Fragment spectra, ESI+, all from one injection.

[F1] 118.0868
118.0867 100 C5H12NO2+ (precursor)
103.0543 1
101.0597 35 C5H9O2+
100.0761 10 C5H10NO+
99.0226 2
98.9734 2
83.0480 2
Interpretation: Ion formula C5H12NO2+; adduct and structure open. Confidence 1.00. RT = 0.5 min

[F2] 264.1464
264.1455 47 C11H22NO6+ (precursor)
247.1413 9
246.1358 100 C11H20NO5+
229.1257 3
229.0760 3
228.1246 21 C11H18NO4+
219.1371 3
218.1420 12
201.1346 3
200.1302 26 C10H18NO3+
182.1179 12 C10H16NO2+
166.0870 3
145.0751 3
133.1063 3
132.1021 9 C6H14NO2+
131.0600 4
120.0808 7 C8H10N+
86.0973 3
Interpretation: C11H22NO6+; most likely C11H21NO6 as [M+H]+. No structure assigned. Likely class: Carboxylic acids and derivatives. Confidence 0.97. RT = 0.7 min.
Structure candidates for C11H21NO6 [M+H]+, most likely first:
  CC(C)CC(NCC(=O)C(O)C(O)CO)C(=O)O: 19%
  CC(C)CC(NCC1(O)OCC(O)C1O)C(=O)O (in silico): 11%
  CCC(C)C(NCC(=O)C(O)C(O)CO)C(=O)O: 4%
  something else: 66%

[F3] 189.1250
189.1250 69 C8H17N2O3+ (precursor)
167.0205 11
165.0107 11
159.1173 11
148.9815 12
146.9354 11
146.0635 12
143.9993 16
143.1184 100 C7H15N2O+
142.1283 18
141.9555 17
134.9978 11
132.1022 65 C6H14NO2+
98.0601 10 C5H8NO+
87.0981 12
86.0965 42 C5H12N+
84.9575 11
79.0965 12
Interpretation: C8H17N2O3+; most likely C8H16N2O3 as [M+H]+. No structure assigned. Likely class: Carboxylic acids and derivatives. Confidence 0.91. RT = 0.9 min.
Structure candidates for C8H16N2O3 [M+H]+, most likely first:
  Gly-Leu, CC(C)CC(NC(=O)CN)C(=O)O: 26%
  Gly-Ile, CCC(C)C(NC(=O)CN)C(=O)O: 5%
  something else: 69%

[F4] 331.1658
329.1444 6
312.1368 6
311.1357 20
289.0671 5
274.0840 4
269.1217 4
266.2685 6
211.1400 7
196.0650 5
195.0712 5
193.0975 6 C10H13N2O2+
186.9739 5
167.0927 14
166.0867 100 C9H12NO2+
166.0593 4
121.0849 6
120.0808 41 C8H10N+
110.0715 7
Interpretation: Ion formula C18H23N2O4+; adduct and structure open. Confidence 0.97. RT = 1.0 min

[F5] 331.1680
316.1521 4
313.3155 5
312.3055 11
311.1325 10
281.1650 3
217.1242 3
217.0874 3
215.1385 5
194.9891 3
185.1080 3
171.0744 3
167.0884 5
166.0881 100 C9H12NO2+
166.0518 4 C8H8NO3+
156.0763 3
142.0323 3
120.0815 55 C8H10N+
113.0355 3
Interpretation: Ion formula C18H23N2O4+; adduct and structure open. Likely class: Carboxylic acids and derivatives. Confidence 1.00. RT = 1.1 min

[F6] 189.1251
189.1244 100 C8H17N2O3+ (precursor)
181.0035 3
172.0869 4
171.1100 14
161.0129 4
159.9679 3
149.1372 3
144.1263 4
143.9728 3
143.1191 98 C7H15N2O+
133.1084 7
132.1028 50 C6H14NO2+
109.1012 4
90.9757 4
86.0964 33 C5H12N+
85.0276 5
84.0828 4
75.0446 4
Interpretation: C8H17N2O3+; most likely C8H16N2O3 as [M+H]+. No structure assigned. Likely class: Carboxylic acids and derivatives. Confidence 0.97. RT = 1.2 min.
Structure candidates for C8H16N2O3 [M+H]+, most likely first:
  Gly-Ile, CCC(C)C(NC(=O)CN)C(=O)O: 17%
  something else: 83%

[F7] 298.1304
296.1738 5
290.1509 4
287.1202 5
281.1266 18 C14H19NO5+•
280.1200 100 C14H18NO5+
262.1117 31
235.1166 5
234.1152 48 C13H16NO3+
216.1045 24 C13H14NO2+
175.1197 5
162.0872 5
156.0768 4
152.0601 8
132.0812 9 C9H10N+
131.0605 8
120.0812 19 C8H10N+
110.0719 5
86.0940 11
Interpretation: C14H20NO6+; most likely C14H19NO6 as [M+H]+. No structure assigned. Likely class: Carboxylic acids and derivatives. Confidence 0.91. RT = 1.6 min.
Structure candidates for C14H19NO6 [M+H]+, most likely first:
  O=C(O)C(Cc1ccccc1)NCC1(O)OCC(O)C1O: 24%
  O=C(O)C(Cc1ccccc1)NCC(=O)C(O)C(O)CO: 19%
  something else: 57%

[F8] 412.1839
392.2006 7
392.0979 6
366.1530 5
317.1551 6
251.1292 7 C14H19O4+
250.1294 77 C10H20NO6+
215.1378 6
204.0888 100 C8H14NO5+
203.1066 5 C13H15O2+
195.1176 6 C15H15+
187.1007 6
186.0792 39
168.0677 8
156.0744 5
144.0683 14
138.0572 22
127.0408 6
126.0559 49 C6H8NO2+
Interpretation: C16H30NO11+; most likely C16H29NO11 as [M+H]+. No structure assigned. Likely class: Organooxygen compounds. Confidence 0.94. RT = 1.6 min.
Structure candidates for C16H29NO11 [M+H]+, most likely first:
  CCOC1OC(CO)C(O)C(OC2OC(CO)C(O)C(O)C2O)C1NC(C)=O (in silico): 16%
  CCOC1OC(CO)C(O)C(OC2OC(CO)C(O)C(O)C2NC(C)=O)C1O: 3%
  something else: 81%

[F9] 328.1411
328.1404 26 C15H22NO7+ (precursor)
326.1812 16
320.6907 8
311.1335 22
310.1291 100 C15H20NO6+
295.1315 13
292.1207 22 C15H18NO5+
264.1255 22 C14H18NO4+
253.1172 10
215.1376 8
211.1473 8
198.0950 8
178.0889 10
167.0893 6
166.0915 8
120.0800 20
116.0710 13 C5H10NO2+
110.0720 7
Interpretation: Ion formula C15H22NO7+; adduct and structure open. Confidence 0.92. RT = 1.7 min

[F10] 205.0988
205.0995 24 C11H13N2O2+ (precursor)
189.0744 13
188.0721 100 C11H10NO2+
170.0619 7 C11H8NO+
159.0924 9 C10H11N2+
147.0615 3
146.0607 39 C9H8NO+
144.0811 12 C10H10N+
132.0785 3
118.0667 6 C8H8N+
117.0566 2
115.0546 5
Interpretation: Putatively Tryptophan (C11H12N2O2, [M+H]+): NC(Cc1c[nH]c2ccccc12)C(=O)O Could also be O=C(O)CNCc1c[nH]c2ccccc12. (Organoheterocyclic compounds / Indoles and derivatives). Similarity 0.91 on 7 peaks. RT = 1.7 min

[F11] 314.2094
314.2083 100 C15H28N3O4+ (precursor)
312.1955 6
297.1837 5 C15H25N2O4+
229.1566 6 C11H21N2O3+
215.1413 35 C10H19N2O3+
201.1227 4
200.1469 11
199.1445 79 C10H19N2O2+
182.1187 5 C10H16NO2+
181.1329 5
173.1307 5
154.1248 4
153.1434 6
147.1139 5 C6H15N2O2+
117.0748 4
116.0705 39 C5H10NO2+
100.0758 4 C5H10NO+
86.0952 9
Interpretation: C15H28N3O4+; most likely C15H27N3O4 as [M+H]+. No structure assigned. Likely class: Carboxylic acids and derivatives. Confidence 0.94. RT = 2.1 min

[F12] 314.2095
314.2100 100 C15H28N3O4+ (precursor)
312.1915 10
298.1785 3 C14H24N3O4+
297.1847 5
229.1620 2
216.1448 2
215.1392 24 C10H19N2O3+
200.1488 8
199.1462 60 C10H19N2O2+
197.1330 2
196.0724 5
182.1189 7 C10H16NO2+
173.1291 4 C8H17N2O2+
154.1260 4
153.1403 6 C9H17N2+
116.0710 33 C5H10NO2+
100.0748 3
86.0974 11 C5H12N+
Interpretation: C15H28N3O4+; most likely C15H27N3O4 as [M+H]+. No structure assigned. Confidence 0.95. RT = 2.1 min

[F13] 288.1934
288.1906 25 C13H26N3O4+ (precursor)
225.1314 5
214.1086 8 C10H16NO4+
185.1011 4
175.1189 5
171.1140 46 C8H15N2O2+
158.1204 4
158.0972 6 C11H12N+
157.1002 13
144.1213 7
143.1183 100 C7H15N2O+
132.1002 11
130.0807 4
129.1035 32 C6H13N2O+
118.0867 16 C5H12NO2+
117.0731 6
116.0704 29 C5H10NO2+
86.0956 29
Interpretation: C13H26N3O4+; most likely C13H25N3O4 as [M+H]+. No structure assigned. Confidence 0.96. RT = 2.2 min.
Structure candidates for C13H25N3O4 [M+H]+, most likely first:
  Gly-Ile-Val, CCC(C)C(NC(=O)CN)C(=O)NC(C(=O)O)C(C)C: 17%
  Gly-Leu-Val, CC(C)CC(NC(=O)CN)C(=O)NC(C(=O)O)C(C)C: 9%
  Gly-Val-Ile, CCC(C)C(NC(=O)C(NC(=O)CN)C(C)C)C(=O)O: 3%
  something else: 71%

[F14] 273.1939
273.1951 100 C12H25N4O3+ (precursor)
255.1460 3
216.1550 2
215.1511 5
214.1464 28
211.1493 3
210.1618 4 C11H20N3O+
201.1241 2 C9H17N2O3+
168.1387 12 C10H18NO+
167.1539 3
166.0641 3
160.1097 31 C6H14N3O2+
132.0796 2
130.0852 2
120.0820 5 C8H10N+
100.0772 3 C5H10NO+
87.0990 3
86.0961 8 C5H12N+
Interpretation: C12H25N4O3+; most likely C12H24N4O3 as [M+H]+. No structure assigned. Likely class: Carboxylic acids and derivatives. Confidence 0.95. RT = 2.3 min

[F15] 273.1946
273.1934 100 C12H25N4O3+ (precursor)
260.2007 5
233.1628 5 C9H21N4O3+
214.1441 37 C11H20NO3+
213.1582 5
177.1021 11
168.1412 15
160.1092 24 C6H14N3O2+
147.1139 5 C6H15N2O2+
145.0569 7
130.0881 6
129.1050 5
120.0796 13
117.0658 5 C4H9N2O2+
116.0711 5 C5H10NO2+
100.0752 9
86.0970 22 C5H12N+
84.0800 7
Interpretation: C12H25N4O3+; most likely C12H24N4O3 as [M+H]+. No structure assigned. Likely class: Carboxylic acids and derivatives. Confidence 0.91. RT = 2.3 min

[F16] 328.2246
328.2245 100 C16H30N3O4+ (precursor)
326.1883 7
230.1614 6
229.1572 54 C11H21N2O3+
215.1396 34 C10H19N2O3+
213.1633 5
211.1457 15 C11H19N2O2+
199.1828 8 C11H23N2O+
197.1293 11 C10H17N2O2+
183.1517 10
173.1306 4
171.1141 13 C8H15N2O2+
169.1360 7
147.1131 5 C6H15N2O2+
143.1181 19 C7H15N2O+
120.0796 6
116.0706 11 C5H10NO2+
86.0965 28 C5H12N+
Interpretation: Ion formula C16H30N3O4+; adduct and structure open. Confidence 0.92. RT = 2.4 min

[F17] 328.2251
328.2243 100 C16H30N3O4+ (precursor)
326.1874 16
230.1579 11
229.1560 65 C11H21N2O3+
225.0996 9 C11H15NO4+•
215.1419 36 C13H17N3+•
213.1616 11 C11H21N2O2+
213.1261 14 C13H15N3+•
211.1497 11
185.1638 12
175.1195 11
169.1372 15
143.1183 37 C7H15N2O+
136.0772 12 C8H10NO+
129.1043 9
120.0828 21
116.0707 14 C5H10NO2+
86.0962 46 C5H12N+
Interpretation: Ion formula C16H30N3O4+; adduct and structure open. Confidence 0.92. RT = 2.4 min

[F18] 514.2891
514.2878 100 C23H40N5O8+ (precursor)
512.2756 4
416.2256 5
415.2217 25 C18H31N4O7+
383.1967 3
318.1695 4
284.1273 20
261.1458 3 C11H21N2O5+
256.1308 4 C11H18N3O4+
254.1526 4
243.1350 6 C11H19N2O4+
213.1258 6 C10H17N2O3+
197.1313 5
187.0737 4
169.1346 8 C9H17N2O+
155.0828 13 C7H11N2O2+
132.1050 4
86.0954 4
Interpretation: C23H40N5O8+; most likely C23H39N5O8 as [M+H]+. No structure assigned. Confidence 0.92. RT = 2.5 min

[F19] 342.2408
342.2397 54 C17H32N3O4+ (precursor)
340.1965 4
332.1709 3
324.1460 3
230.1629 15
229.1570 100 C11H21N2O3+
227.1779 5 C12H23N2O2+
227.1353 3
226.1211 3
211.1461 14 C11H19N2O2+
201.1206 3
199.1821 5 C11H23N2O+
195.1197 3
183.1529 5
136.0762 7 C8H10NO+
120.0792 6
116.0713 8 C5H10NO2+
86.0965 26 C5H12N+
Interpretation: diprotin A, CCC(C)C(N)C(=O)N1CCCC1C(=O)NC(C(=O)O)C(C)CC or a close isomer (C17H31N3O4, [M+H]+). Likely class: Carboxylic acids and derivatives. Confidence 0.90. RT = 2.7 min.
Structure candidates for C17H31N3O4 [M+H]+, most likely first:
  diprotin A, CCC(C)C(N)C(=O)N1CCCC1C(=O)NC(C(=O)O)C(C)CC: 31%
  Leu-Pro-Ile, CCC(C)C(NC(=O)C1CCCN1C(=O)C(N)CC(C)C)C(=O)O: 6%
  Ile-Pro-Leu, CCC(C)C(N)C(=O)N1CCCC1C(=O)NC(CC(C)C)C(=O)O: 4%
  Leu-Pro-Leu, CC(C)CC(N)C(=O)N1CCCC1C(=O)NC(CC(C)C)C(=O)O: 3%
  something else: 56%

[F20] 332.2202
332.2218 20 C15H30N3O5+ (precursor)
315.1960 5
221.0981 6
202.1248 7 C13H16NO+
201.1248 67 C9H17N2O3+
200.1464 5
175.1217 5
174.1337 9
174.1121 5
173.1302 100 C8H17N2O2+
170.0633 5
159.0903 5
136.0797 7
120.0818 9 C8H10N+
116.0707 18 C5H10NO2+
110.0716 6 C5H8N3+
86.0953 39
84.0823 9
Interpretation: C15H30N3O5+; most likely C15H29N3O5 as [M+H]+. No structure assigned. Likely class: Carboxylic acids and derivatives. Confidence 0.95. RT = 2.7 min.
Structure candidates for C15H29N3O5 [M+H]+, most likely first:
  Ser-Leu-Leu, CC(C)CC(NC(=O)C(CC(C)C)NC(=O)C(N)CO)C(=O)O: 23%
  Ser-Leu-Ile, CCC(C)C(NC(=O)C(CC(C)C)NC(=O)C(N)CO)C(=O)O: 9%
  Ser-Ile-Leu, CCC(C)C(NC(=O)C(N)CO)C(=O)NC(CC(C)C)C(=O)O: 7%
  Ser-Ile-Ile, CCC(C)C(NC(=O)C(NC(=O)C(N)CO)C(C)CC)C(=O)O: 5%
  something else: 56%

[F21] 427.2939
427.2921 10 C21H39N4O5+ (precursor)
425.2743 9
425.2245 4
314.1170 5
229.1544 6
216.1452 9
215.1408 100 C10H19N2O3+
213.1611 5 C11H21N2O2+
213.1251 30 C10H17N2O3+
185.1684 7
183.0801 6
169.1335 4 C9H17N2O+
159.0927 5 C10H11N2+
136.0771 6 C8H10NO+
120.0810 11 C8H10N+
116.0699 10
110.0714 6 C5H8N3+
86.0960 14 C5H12N+
Interpretation: C21H39N4O5+; most likely C21H38N4O5 as [M+H]+. No structure assigned. Likely class: Polypeptides. Confidence 0.94. RT = 2.8 min.
Structure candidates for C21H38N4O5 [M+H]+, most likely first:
  CC(C)CC(NC(=O)C(N)C(C)C)C(=O)N1CCCC1C(=O)NC(C(=O)O)C(C)C: 8%
  CCC(C)C(NC(=O)C(N)C(C)C)C(=O)N1CCCC1C(=O)NC(C(=O)O)C(C)C (in silico): 5%
  CC(C)CC(N)C(=O)NC(C(=O)N1CCCC1C(=O)NC(C(=O)O)C(C)C)C(C)C (in silico): 4%
  CCC(C)C(N)C(=O)NC(C(=O)N1CCCC1C(=O)NC(C(=O)O)C(C)C)C(C)C (in silico): 3%
  something else: 80%

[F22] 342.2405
342.2411 100 C17H32N3O4+ (precursor)
340.1896 2
231.1688 2
230.1595 10
229.1572 82 C11H21N2O3+
227.1814 4
215.1444 2
211.1456 14 C11H19N2O2+
199.1829 3
183.1528 4
159.1000 2
136.0756 2
132.1023 2
116.0721 6 C5H10NO2+
86.0959 8 C5H12N+
84.0804 2
Interpretation: diprotin A, CCC(C)C(N)C(=O)N1CCCC1C(=O)NC(C(=O)O)C(C)CC or a close isomer (C17H31N3O4, [M+H]+). Likely class: Carboxylic acids and derivatives. Confidence 0.92. RT = 2.8 min.
Structure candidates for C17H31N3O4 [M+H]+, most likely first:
  diprotin A, CCC(C)C(N)C(=O)N1CCCC1C(=O)NC(C(=O)O)C(C)CC: 32%
  Leu-Pro-Ile, CCC(C)C(NC(=O)C1CCCN1C(=O)C(N)CC(C)C)C(=O)O: 6%
  Ile-Pro-Leu, CCC(C)C(N)C(=O)N1CCCC1C(=O)NC(CC(C)C)C(=O)O: 4%
  Leu-Pro-Leu, CC(C)CC(N)C(=O)N1CCCC1C(=O)NC(CC(C)C)C(=O)O: 3%
  something else: 55%

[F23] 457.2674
457.2688 36 C21H37N4O7+ (precursor)
455.7302 12
455.2317 34
343.2085 10
342.2027 61 C16H28N3O5+
324.1954 15
294.1860 11 C20H24NO+
244.0953 15
243.1357 41 C11H19N2O4+
242.1528 13
225.1242 14 C11H17N2O3+
215.1409 100 C10H19N2O3+
213.1278 11 C15H17O+
136.0743 10
120.0807 21 C8H10N+
116.0702 45
88.0373 9
86.0960 22 C5H12N+
Interpretation: C21H37N4O7+; most likely C21H36N4O7 as [M+H]+. No structure assigned. Likely class: Carboxylic acids and derivatives. Confidence 0.94. RT = 2.9 min.
Structure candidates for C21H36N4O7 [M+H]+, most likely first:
  CC(C)CC(NC(=O)C(N)CCC(=O)O)C(=O)NC(C(=O)N1CCCC1C(=O)O)C(C)C (in silico): 7%
  CCC(C)C(NC(=O)C(N)CCC(=O)O)C(=O)NC(C(=O)N1CCCC1C(=O)O)C(C)C (in silico): 6%
  something else: 87%

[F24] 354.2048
354.2067 30 C17H28N3O5+ (precursor)
352.2086 7
352.1702 3
337.6611 2
240.1436 7
239.1412 57 C12H19N2O3+
215.1199 3
213.1246 6 C10H17N2O3+
212.1491 8
211.1465 85 C11H19N2O2+
182.0871 2
158.1063 3
126.0555 41 C6H8NO2+
120.0818 3
117.0763 6
116.0708 100 C5H10NO2+
98.0601 24 C5H8NO+
86.0948 5
Interpretation: C17H28N3O5+; most likely C17H27N3O5 as [M+H]+. No structure assigned. Likely class: Carboxylic acids and derivatives. Confidence 0.97. RT = 3.0 min.
Structure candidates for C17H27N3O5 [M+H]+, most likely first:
  CCC(C)C(NC(=O)C1CCCN1C=O)C(=O)N1CCCC1C(=O)O (in silico): 12%
  CC(C)CC(NC(=O)C1CCCN1C=O)C(=O)N1CCCC1C(=O)O (in silico): 6%
  something else: 82%

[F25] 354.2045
354.2021 19 C17H28N3O5+ (precursor)
352.2091 5
352.1808 3
337.1456 4
240.1438 9
239.1409 53 C12H19N2O3+
213.1232 5
212.1459 11
211.1465 97 C11H19N2O2+
210.1151 6
161.1045 3
129.1047 5
126.0559 49 C6H8NO2+
120.0832 5
117.0753 4
116.0703 100 C5H10NO2+
98.0609 15 C5H8NO+
86.0967 11 C5H12N+
Interpretation: C17H28N3O5+; most likely C17H27N3O5 as [M+H]+. No structure assigned. Likely class: Carboxylic acids and derivatives. Confidence 0.96. RT = 3.0 min.
Structure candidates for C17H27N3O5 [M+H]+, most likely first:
  CCC(C)C(NC(=O)C1CCCN1C=O)C(=O)N1CCCC1C(=O)O (in silico): 12%
  CC(C)CC(NC(=O)C1CCCN1C=O)C(=O)N1CCCC1C(=O)O (in silico): 6%
  something else: 82%

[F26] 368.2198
366.2048 10
331.1940 9
313.2234 5
313.1839 5
254.1615 6
253.1575 70 C13H21N2O3+
235.1289 6 C9H19N2O5+
225.1595 43
219.1355 6 C9H19N2O4+
201.1267 7
173.1316 28
141.0734 7
140.0711 100 C7H10NO2+
136.0762 6 C8H10NO+
120.0834 10
116.0711 30 C5H10NO2+
112.0759 35 C6H10NO+
86.0953 11
Interpretation: C18H30N3O5+; most likely C18H29N3O5 as [M+H]+. No structure assigned. Likely class: Polypeptides. Confidence 0.97. RT = 3.1 min.
Structure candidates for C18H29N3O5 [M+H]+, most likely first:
  CCC(C)C(NC(=O)C1CCCN1C(C)=O)C(=O)N1CCCC1C(=O)O (in silico): 9%
  CC(=O)N1CCCC1C(=O)NC(CC(C)C)C(=O)N1CCCC1C(=O)O (in silico): 8%
  something else: 83%

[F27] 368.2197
368.2160 15 C18H30N3O5+ (precursor)
366.2144 8
348.1913 9
291.1728 20 C16H23N2O3+
254.1581 17
253.1566 80 C13H21N2O3+
226.1647 5
225.1615 54 C12H21N2O2+
202.1267 6
201.1260 15 C12H15N3+•
173.1296 16 C8H17N2O2+
166.0882 12 C9H12NO2+
148.0759 12 C9H10NO+
140.0710 100 C7H10NO2+
120.0807 15 C8H10N+
116.0708 22 C5H10NO2+
112.0758 18 C6H10NO+
88.0380 6
Interpretation: C18H30N3O5+; most likely C18H29N3O5 as [M+H]+. No structure assigned. Likely class: Polypeptides. Confidence 0.96. RT = 3.1 min.
Structure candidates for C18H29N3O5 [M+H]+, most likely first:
  CCC(C)C(NC(=O)C1CCCN1C(C)=O)C(=O)N1CCCC1C(=O)O (in silico): 9%
  CC(=O)N1CCCC1C(=O)NC(CC(C)C)C(=O)N1CCCC1C(=O)O (in silico): 8%
  something else: 83%

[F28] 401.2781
401.2774 37 C19H37N4O5+ (precursor)
358.1772 9
271.1898 14
270.1832 87 C13H24N3O3+
231.1720 100 C11H23N2O3+
230.1561 10
229.1581 37
215.1185 16 C13H15N2O+
171.1145 68 C8H15N2O2+
159.0935 10 C10H11N2+
146.0284 46
144.1234 12
143.1183 38 C7H15N2O+
136.0760 18 C8H10NO+
132.1032 20 C6H14NO2+
120.0791 12
116.0706 27 C5H10NO2+
86.0963 35 C5H12N+
Interpretation: C19H37N4O5+; most likely C19H36N4O5 as [M+H]+. No structure assigned. Confidence 0.96. RT = 3.1 min

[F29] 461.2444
461.2469 32 C20H37N4O6S+ (precursor)
459.2632 15
459.2188 4
458.2578 3
442.2173 3
233.0940 5 C12H13N2O3+
231.1742 5
230.1601 10
229.1571 100 C11H21N2O3+
215.1435 6 C15H19O+
205.1049 19 C13H17S+
201.1266 3
197.1305 3
159.0940 4
157.0977 11 C7H13N2O2+
156.0789 4
120.0802 6
86.0964 8 C5H12N+
Interpretation: C20H37N4O6S+; most likely C20H36N4O6S as [M+H]+. No structure assigned. Likely class: Carboxylic acids and derivatives. Confidence 0.91. RT = 3.2 min.
Structure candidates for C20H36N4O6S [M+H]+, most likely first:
  CCC(C)C(NC(=O)C1CCCN1C(=O)C(CCSC)NC(=O)C(N)C(C)O)C(=O)O (in silico): 13%
  CSCCC(NC(=O)C(N)C(C)O)C(=O)N1CCCC1C(=O)NC(CC(C)C)C(=O)O (in silico): 6%
  something else: 81%

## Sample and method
Organism: Mus musculus
Acquired on: maXis
Strain: C57Bl/6
Antibiotics: none
Health: NASH, obese, no b or t cells
Material: feces
Treatment: high-fat diet
Genotype: Rag1 knockout
Extract: ethanol-water (9:1)
Method: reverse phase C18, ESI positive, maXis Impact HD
Time: 11 months
Project: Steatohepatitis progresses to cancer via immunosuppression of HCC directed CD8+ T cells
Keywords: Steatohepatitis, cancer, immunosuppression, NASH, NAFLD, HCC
